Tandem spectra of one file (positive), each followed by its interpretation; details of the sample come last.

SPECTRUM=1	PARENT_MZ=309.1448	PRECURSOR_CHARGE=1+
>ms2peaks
[124.0758]=5 <C7H10NO+ (C8H11NO4 lost)>
[138.0914]=16 <C8H12NO+ (C7H9NO4 lost)>
[221.1307]=5
[231.1127]=5 <C13H15N2O2+ (C2H6O3 lost)>
[246.1134]=6 <C14H16NO3+ (CH5NO2 lost)>
[247.1099]=7
[249.1251]=7
[259.1087]=9 <C14H15N2O3+ (CH6O2 lost)>
[263.1372]=7
[264.1236]=8 <C14H18NO4+ (CH3NO lost)>
[273.0865]=6
[273.1220]=8
[277.1189]=13 <C14H17N2O4+ (CH4O lost)>
[291.0971]=23
[291.1339]=38 <C15H19N2O4+ (H2O lost)>
[291.1714]=11
[292.1187]=9 <C15H18NO5+ (NH3 lost)>
[309.1447]=100 <precursor>
Composition C15H21N2O5+; not identified further. Confidence 0.99. tR 3.3 min.

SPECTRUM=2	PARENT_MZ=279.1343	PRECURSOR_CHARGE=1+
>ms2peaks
[147.0918]=100 <C9H11N2+ (C5H8O4 lost)>
[203.1181]=5 <C12H15N2O+ (C2H4O3 lost)>
[247.1080]=12 <C13H15N2O3+ (CH4O lost)>
[279.1343]=17 <precursor>
Composition C14H19N2O4+; not identified further. Class: Nucleoside and nucleotide analogues. Confidence 0.99. tR 3.3 min.

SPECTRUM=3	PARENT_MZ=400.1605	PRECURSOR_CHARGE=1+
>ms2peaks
[189.0913]=18 <C12H13O2+>
[257.1182]=21 <C16H17O3+ (C2H9NO6 lost)>
[259.0973]=19 <C15H15O4+ (C3H11NO5 lost)>
[273.1127]=38 <C16H17O4+ (C2H9NO5 lost)>
[283.0963]=18 <C17H15O4+ (CH11NO5 lost)>
[291.1229]=20 <C16H19O5+ (C2H7NO4 lost)>
[301.1071]=51 <C17H17O5+ (CH9NO4 lost)>
[301.1440]=19
[319.1178]=54 <C17H19O6+ (CH7NO3 lost)>
[329.1028]=24 <C18H17O6+ (H9NO3 lost)>
[337.0916]=20 <C16H17O8+ (C2H9NO lost)>
[337.1295]=32 <C17H21O7+ (CH5NO2 lost)>
[347.1130]=64 <C18H19O7+ (2 H2O + NH3 lost)>
[347.1497]=21
[365.0862]=21
[365.1237]=100 <C18H21O8+ (H2O + NH3 lost)>
[365.1614]=20
[383.1360]=58
Ion C18H26NO9+, likely [M+NH4]+ of C18H22O9; structure open. Confidence 0.97. tR 3.3 min.

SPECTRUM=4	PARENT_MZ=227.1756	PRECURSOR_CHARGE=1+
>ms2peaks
[83.0857]=5 <C6H11+ (C6H12N2O2 lost)>
[100.1122]=100 <C6H14N+ (C6H9NO2 lost)>
[209.1650]=32 <C12H21N2O+ (H2O lost)>
[227.1751]=47 <precursor>
Composition C12H23N2O2+; not identified further. Confidence 1.00. tR 3.4 min.

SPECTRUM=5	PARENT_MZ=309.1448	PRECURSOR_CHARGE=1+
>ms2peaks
[124.0758]=6 <C7H10NO+ (C8H11NO4 lost)>
[138.0915]=9 <C8H12NO+ (C7H9NO4 lost)>
[147.0918]=5 <C9H11N2+ (C6H10O5 lost)>
[202.1231]=7 <C13H16NO+ (C2H5NO4 lost)>
[203.1053]=6
[231.1133]=7 <C13H15N2O2+ (C2H6O3 lost)>
[246.1128]=11 <C14H16NO3+ (CH5NO2 lost)>
[259.1079]=7 <C14H15N2O3+ (CH6O2 lost)>
[263.1382]=10
[264.1233]=10 <C14H18NO4+ (CH3NO lost)>
[273.1216]=9
[274.1079]=8 <C15H16NO4+ (H2O + NH3 lost)>
[277.1188]=12 <C14H17N2O4+ (CH4O lost)>
[291.0967]=12
[291.1336]=44 <C15H19N2O4+ (H2O lost)>
[291.1700]=5
[292.1186]=13 <C15H18NO5+ (NH3 lost)>
[309.1443]=100 <precursor>
Composition C15H21N2O5+; not identified further. Confidence 1.00. tR 3.4 min.

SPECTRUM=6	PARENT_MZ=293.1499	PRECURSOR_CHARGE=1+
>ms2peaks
[124.0758]=3 <C7H10NO+ (C8H11NO3 lost)>
[136.0762]=2 <C8H10NO+ (C7H11NO3 lost)>
[159.1167]=2 <C12H15+ (C3H6N2O4 lost)>
[173.0962]=2 <C12H13O+ (C3H8N2O3 lost)>
[201.0888]=2
[230.1177]=2 <C14H16NO2+ (CH5NO2 lost)>
[233.1321]=3
[243.1132]=10 <C14H15N2O2+ (CH6O2 lost)>
[247.1066]=2
[247.1463]=3
[248.1286]=4 <C14H18NO3+ (CH3NO lost)>
[257.1280]=4 <C15H17N2O2+ (2 H2O lost)>
[261.1238]=11 <C14H17N2O3+ (CH4O lost)>
[275.1027]=8
[275.1390]=23 <C15H19N2O3+ (H2O lost)>
[275.2104]=4
[276.1233]=4 <C15H18NO4+ (NH3 lost)>
[293.1504]=100 <precursor>
Composition C15H21N2O4+; not identified further. Confidence 0.97. tR 3.4 min.

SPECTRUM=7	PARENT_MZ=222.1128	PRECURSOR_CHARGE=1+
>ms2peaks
[162.0908]=3 <C10H12NO+ (C2H4O2 lost)>
[175.0630]=13 <C10H9NO2+•>
[176.0705]=14 <C10H10NO2+ (C2H6O lost)>
[176.1067]=9 <C11H14NO+ (CH2O2 lost)>
[176.1436]=4
[190.0861]=7 <C11H12NO2+ (CH4O lost)>
[190.1223]=5
[204.0668]=8
[204.1021]=84 <C12H14NO2+ (H2O lost)>
[204.1380]=10
[222.1120]=100 <precursor>
Ion C12H16NO3+, likely [M+H]+ of C12H15NO3; structure open. Confidence 0.92. tR 3.4 min.

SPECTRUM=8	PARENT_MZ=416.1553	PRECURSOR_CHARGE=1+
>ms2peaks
[245.1179]=20 <C15H17O3+ (C3H9NO7 lost)>
[271.0966]=23 <C16H15O4+ (C2H11NO6 lost)>
[273.1121]=20 <C16H17O4+ (C2H9NO6 lost)>
[275.0915]=21 <C15H15O5+ (C3H11NO5 lost)>
[289.1071]=39 <C16H17O5+ (C2H9NO5 lost)>
[317.1020]=51 <C17H17O6+ (CH9NO4 lost)>
[317.1384]=24
[321.0972]=25 <C16H17O7+ (C2H9NO3 lost)>
[335.1128]=61 <C17H19O7+ (CH7NO3 lost)>
[335.1490]=19
[345.0972]=30 <C18H17O7+ (H9NO3 lost)>
[345.1343]=24
[353.1236]=40 <C17H21O8+ (CH5NO2 lost)>
[363.1070]=66 <C18H19O8+ (2 H2O + NH3 lost)>
[363.1448]=37
[381.1184]=100 <C18H21O9+ (H2O + NH3 lost)>
[381.1558]=23
[399.1262]=44
Composition C18H26NO10+; not identified further. Confidence 1.00. tR 3.4 min.

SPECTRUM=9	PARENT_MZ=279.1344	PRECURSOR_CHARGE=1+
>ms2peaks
[147.0917]=5 <C9H11N2+ (C5H8O4 lost)>
[173.0961]=4 <C12H13O+ (C2H6N2O3 lost)>
[175.0874]=6 <C10H11N2O+ (C4H8O3 lost)>
[216.1019]=4 <C13H14NO2+ (CH5NO2 lost)>
[219.1162]=5
[230.0813]=36 <C13H12NO3+ (CH7NO lost)>
[233.1284]=7 <C13H17N2O2+ (CH2O2 lost)>
[234.1122]=6 <C13H16NO3+ (CH3NO lost)>
[243.1120]=6
[247.1087]=16 <C13H15N2O3+ (CH4O lost)>
[247.1421]=5
[248.0920]=100 <C13H14NO4+ (CH5N lost)>
[261.0880]=5
[261.1234]=25 <C14H17N2O3+ (H2O lost)>
[261.1598]=8
[262.1075]=6 <C14H16NO4+ (NH3 lost)>
[279.1342]=95 <precursor>
Composition C14H19N2O4+; not identified further. Confidence 0.95. tR 3.4 min.

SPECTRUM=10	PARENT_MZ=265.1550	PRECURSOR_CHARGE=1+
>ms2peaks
[124.0760]=4 <C7H10NO+ (C7H11NO2 lost)>
[144.0810]=4 <C10H10N+ (C4H11NO3 lost)>
[160.0759]=5 <C10H10NO+ (C4H11NO2 lost)>
[162.0917]=4 <C10H12NO+ (C4H9NO2 lost)>
[175.1243]=3
[176.1309]=16 <C11H16N2+•>
[202.1227]=5 <C13H16NO+ (CH5NO2 lost)>
[204.1387]=6 <C13H18NO+ (CH3NO2 lost)>
[221.1645]=5 <C13H21N2O+ (CO2 lost)>
[229.1359]=3
[230.1168]=6 <C14H16NO2+ (H2O + NH3 lost)>
[233.0935]=4
[233.1292]=5 <C13H17N2O2+ (CH4O lost)>
[247.1076]=10
[247.1441]=22 <C14H19N2O2+ (H2O lost)>
[248.1013]=4
[248.1290]=6 <C14H18NO3+ (NH3 lost)>
[265.1551]=100 <precursor>
Composition C14H21N2O3+; not identified further. Confidence 0.99. tR 3.4 min.

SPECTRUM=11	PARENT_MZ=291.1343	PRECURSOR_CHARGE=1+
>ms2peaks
[93.0699]=4 <C7H9+ (C8H10N2O4 lost)>
[121.0651]=5 <C8H9O+ (C7H10N2O3 lost)>
[124.0757]=3 <C7H10NO+ (C8H9NO3 lost)>
[154.0497]=3 <C7H8NO3+ (C8H11NO lost)>
[157.1012]=3 <C12H13+ (C3H6N2O4 lost)>
[185.0966]=3 <C13H13O+ (C2H6N2O3 lost)>
[202.1228]=3 <C13H16NO+ (C2H3NO3 lost)>
[240.0901]=3
[241.0978]=4 <C14H13N2O2+ (CH6O2 lost)>
[245.1279]=12 <C14H17N2O2+ (CH2O2 lost)>
[246.1121]=6 <C14H16NO3+ (CH3NO lost)>
[255.1133]=8 <C15H15N2O2+ (2 H2O lost)>
[259.1079]=5 <C14H15N2O3+ (CH4O lost)>
[273.0870]=4
[273.1239]=34 <C15H17N2O3+ (H2O lost)>
[273.1587]=5
[274.1069]=11 <C15H16NO4+ (NH3 lost)>
[291.1342]=100 <precursor>
Composition C15H19N2O4+; not identified further. Confidence 0.99. tR 3.4 min.

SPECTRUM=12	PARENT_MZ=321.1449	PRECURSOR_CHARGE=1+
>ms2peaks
[173.0956]=3 <C12H13O+ (C4H8N2O4 lost)>
[178.1098]=6 <C10H14N2O+•>
[215.1075]=3 <C14H15O2+ (C2H6N2O3 lost)>
[243.1148]=7
[245.1309]=3
[257.1196]=3
[258.1117]=3
[261.1263]=3
[271.1078]=29 <C15H15N2O3+ (CH6O2 lost)>
[275.0963]=3
[275.1357]=5
[277.1552]=10 <C15H21N2O3+ (CO2 lost)>
[289.1186]=8 <C15H17N2O4+ (CH4O lost)>
[303.0947]=5
[303.1336]=30 <C16H19N2O4+ (H2O lost)>
[303.1697]=4
[304.1179]=3 <C16H18NO5+ (NH3 lost)>
[321.1446]=100 <precursor>
Composition C16H21N2O5+; not identified further. Confidence 0.97. tR 3.4 min.

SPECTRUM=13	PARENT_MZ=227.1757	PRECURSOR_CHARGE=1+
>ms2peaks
[83.0857]=5 <C6H11+ (C6H12N2O2 lost)>
[100.1121]=100 <C6H14N+ (C6H9NO2 lost)>
[209.1650]=26 <C12H21N2O+ (H2O lost)>
[227.1754]=59 <precursor>
Composition C12H23N2O2+; not identified further. Confidence 1.00. tR 3.5 min.

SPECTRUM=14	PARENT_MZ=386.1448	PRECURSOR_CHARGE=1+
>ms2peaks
[100.1122]=41
[259.0964]=30 <C15H15O4+ (C2H9NO5 lost)>
[277.1064]=23
[287.0912]=26 <C16H15O5+ (CH9NO4 lost)>
[287.1277]=33
[305.1020]=61 <C16H17O6+ (CH7NO3 lost)>
[305.1383]=39
[315.1227]=25
[323.1132]=47 <C16H19O7+ (CH5NO2 lost)>
[333.0966]=56 <C17H17O7+ (2 H2O + NH3 lost)>
[333.1338]=45
[336.1923]=27
[350.1249]=21
[351.1073]=100 <C17H19O8+ (H2O + NH3 lost)>
[351.1442]=59
[368.1339]=29 <C17H22NO8+ (H2O lost)>
[369.1136]=58
[369.1626]=31
Composition C17H24NO9+; not identified further. Confidence 1.00. tR 3.5 min.

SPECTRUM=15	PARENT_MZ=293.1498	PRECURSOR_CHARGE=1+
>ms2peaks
[124.0759]=3 <C7H10NO+ (C8H11NO3 lost)>
[162.0914]=3 <C10H12NO+ (C5H9NO3 lost)>
[229.1348]=7 <C14H17N2O+ (CH2O2 + H2O lost)>
[230.1183]=3 <C14H16NO2+ (CH5NO2 lost)>
[233.1290]=10 <C13H17N2O2+ (C2H4O2 lost)>
[234.1125]=4 <C13H16NO3+ (C2H5NO lost)>
[243.1127]=3 <C14H15N2O2+ (CH6O2 lost)>
[247.1449]=12 <C14H19N2O2+ (CH2O2 lost)>
[257.1285]=3 <C15H17N2O2+ (2 H2O lost)>
[261.1240]=6 <C14H17N2O3+ (CH4O lost)>
[275.1041]=3
[275.1393]=63 <C15H19N2O3+ (H2O lost)>
[275.1740]=4
[276.1236]=5 <C15H18NO4+ (NH3 lost)>
[293.1504]=100 <precursor>
Composition C15H21N2O4+; not identified further. Confidence 1.00. tR 3.5 min.

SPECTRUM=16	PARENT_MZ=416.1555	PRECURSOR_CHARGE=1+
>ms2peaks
[99.0442]=100 <C5H7O2+>
[145.0860]=28 <C7H13O3+>
[271.0984]=20
[275.0915]=18 <C15H15O5+ (C3H11NO5 lost)>
[289.1074]=27 <C16H17O5+ (C2H9NO5 lost)>
[307.1188]=21 <C16H19O6+ (C2H7NO4 lost)>
[317.1023]=41 <C17H17O6+ (CH9NO4 lost)>
[317.1388]=28
[335.1128]=56 <C17H19O7+ (CH7NO3 lost)>
[345.0962]=25
[345.1342]=19
[353.1238]=40 <C17H21O8+ (CH5NO2 lost)>
[363.1071]=60 <C18H19O8+ (2 H2O + NH3 lost)>
[363.1450]=35
[381.1158]=99
[381.1559]=27
[399.1259]=37
[416.1528]=18 <precursor>
Ion C18H26NO10+, likely [M+NH4]+ of C18H22O10; structure open. Confidence 0.99. tR 3.5 min.

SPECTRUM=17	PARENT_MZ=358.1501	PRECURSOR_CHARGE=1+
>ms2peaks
[189.0913]=19 <C12H13O2+ (C4H11NO6 lost)>
[203.1065]=17 <C13H15O2+ (C3H9NO6 lost)>
[217.0865]=17 <C13H13O3+ (C3H11NO5 lost)>
[231.1016]=29 <C14H15O3+ (C2H9NO5 lost)>
[233.1168]=16 <C14H17O3+ (C2H7NO5 lost)>
[249.1118]=29 <C14H17O4+ (C2H7NO4 lost)>
[259.0972]=34 <C15H15O4+ (CH9NO4 lost)>
[259.1327]=17
[277.1073]=67 <C15H17O5+ (CH7NO3 lost)>
[287.0917]=24 <C16H15O5+ (H9NO3 lost)>
[295.1181]=52 <C15H19O6+ (CH5NO2 lost)>
[305.1024]=55 <C16H17O6+ (2 H2O + NH3 lost)>
[305.1391]=31
[322.1303]=17
[323.1129]=100 <C16H19O7+ (H2O + NH3 lost)>
[323.1491]=26
[340.1403]=23 <C16H22NO7+ (H2O lost)>
[341.1227]=75 <C16H21O8+ (NH3 lost)>
Composition C16H24NO8+; not identified further. Confidence 1.00. tR 3.5 min.

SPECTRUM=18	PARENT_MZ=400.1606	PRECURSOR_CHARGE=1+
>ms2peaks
[229.1223]=20 <C15H17O2+ (C3H9NO7 lost)>
[231.1026]=22 <C14H15O3+ (C4H11NO6 lost)>
[257.1177]=24 <C16H17O3+ (C2H9NO6 lost)>
[259.0962]=22 <C15H15O4+ (C3H11NO5 lost)>
[273.1124]=39 <C16H17O4+ (C2H9NO5 lost)>
[291.1231]=25 <C16H19O5+ (C2H7NO4 lost)>
[301.1068]=40 <C17H17O5+ (CH9NO4 lost)>
[305.1025]=20 <C16H17O6+ (C2H9NO3 lost)>
[319.1178]=69 <C17H19O6+ (CH7NO3 lost)>
[329.1020]=22 <C18H17O6+ (H9NO3 lost)>
[329.1393]=22
[337.1287]=47 <C17H21O7+ (CH5NO2 lost)>
[347.1127]=78 <C18H19O7+ (2 H2O + NH3 lost)>
[347.1500]=28
[365.1232]=100 <C18H21O8+ (H2O + NH3 lost)>
[365.1622]=20
[383.1332]=50 <C18H23O9+ (NH3 lost)>
[400.1639]=43 <precursor>
Ion C18H26NO9+, likely [M+NH4]+ of C18H22O9; structure open. Confidence 0.97. tR 3.5 min.

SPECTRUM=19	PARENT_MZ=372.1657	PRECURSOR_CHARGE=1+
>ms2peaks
[99.0441]=22 <C5H7O2+>
[117.0546]=23 <C5H9O3+>
[231.1018]=27 <C14H15O3+ (C3H11NO5 lost)>
[245.1174]=33 <C15H17O3+ (C2H9NO5 lost)>
[273.1122]=50 <C16H17O4+ (CH9NO4 lost)>
[291.0869]=22 <C15H15O6+ (C2H11NO2 lost)>
[291.1229]=55 <C16H19O5+ (CH7NO3 lost)>
[301.1070]=25 <C17H17O5+ (H9NO3 lost)>
[309.0970]=40 <C15H17O7+ (C2H9NO lost)>
[309.1338]=35 <C16H21O6+ (CH5NO2 lost)>
[319.0817]=25
[319.1180]=77 <C17H19O6+ (2 H2O + NH3 lost)>
[319.1546]=23
[337.0914]=52
[337.1288]=100 <C17H21O7+ (H2O + NH3 lost)>
[354.1166]=25
[355.0961]=22
[355.1420]=52
Ion C17H26NO8+, likely [M+NH4]+ of C17H22O8; structure open. Confidence 0.96. tR 3.6 min.

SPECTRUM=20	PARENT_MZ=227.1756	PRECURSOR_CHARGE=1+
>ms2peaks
[83.0857]=4 <C6H11+ (C6H12N2O2 lost)>
[100.1122]=100 <C6H14N+ (C6H9NO2 lost)>
[181.0859]=4
[209.1650]=32 <C12H21N2O+ (H2O lost)>
[227.1755]=46 <precursor>
Composition C12H23N2O2+; not identified further. Confidence 1.00. tR 3.6 min.

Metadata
Source given for the study: environmental samples
MS platform: Q Exactive
Extract: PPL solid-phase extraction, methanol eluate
Setting: dark incubation experiment
Material: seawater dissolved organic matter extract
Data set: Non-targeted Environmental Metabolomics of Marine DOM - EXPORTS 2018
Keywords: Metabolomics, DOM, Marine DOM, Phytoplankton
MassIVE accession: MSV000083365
